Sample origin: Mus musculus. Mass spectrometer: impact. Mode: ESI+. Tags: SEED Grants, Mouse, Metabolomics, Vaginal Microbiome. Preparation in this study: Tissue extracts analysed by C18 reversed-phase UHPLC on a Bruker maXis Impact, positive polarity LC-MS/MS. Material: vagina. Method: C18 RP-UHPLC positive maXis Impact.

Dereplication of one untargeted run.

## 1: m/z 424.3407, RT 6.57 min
- over 25%: 424.341 [precursor] / 85.028 [C4H5O2+]
- 5 to 25%: 144.101 [C7H14NO2+]
- up to 5%: 95.084 / 109.100 [C8H13+] / 322.314 / 263.234 [C18H31O+] / 147.118 / 93.071 / 241.140 / 86.030 / 107.087 / 165.162 / 184.074 / 175.148
Interpretation: [M]+ of CAR 18:2, C25H46NO4. Estimated probability 0.91.

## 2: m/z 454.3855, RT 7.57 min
- over 25%: 454.384 [precursor] / 85.028 [C4H5O2+]
- 5 to 25%: 144.099 / 395.309
- up to 5%: 293.281 [C20H37O+] / 241.138 / 121.100 [C9H13+]
Interpretation: The ion is C27H52NO4+. Likely class: Fatty Acyls. Estimated probability 1.00.

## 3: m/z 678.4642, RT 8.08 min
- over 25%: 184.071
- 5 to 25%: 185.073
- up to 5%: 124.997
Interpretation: The ion is C35H69NO9P+. Likely class: Glycerophospholipids. Estimated probability 0.97.

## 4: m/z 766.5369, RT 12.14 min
- over 25%: 625.519 [C41H69O4+] / 626.522 / 339.289 [C21H39O3+] / 226.951
- 5 to 25%: 623.501 / 164.009 [C4H7NO4P+] / 727.465 / 120.966 / 627.525 / 763.511 / 622.490 / 203.178 [C15H23+] / 362.924 / 265.253 [C18H33O+] / 158.964 / 629.491 [C36H70O6P+] / 624.508 [C37H71NO4P+] / 709.515 [C41H74O7P+] / 340.293 / 600.508 / 720.466 / 430.915 / 135.116 [C10H15+]
- up to 5%: 119.085 [C9H11+] / 184.074 / 105.071 [C8H9+] / 121.101 [C9H13+] / 145.996 / 728.471 / 95.085 [C7H11+] / 330.280 / 361.276 / 764.518 / 269.229 / 487.214
Interpretation: Fragments are those of a phosphatidylethanolamine. Mass fits PE 38:5, C43H76NO8P, as [M+H]+.
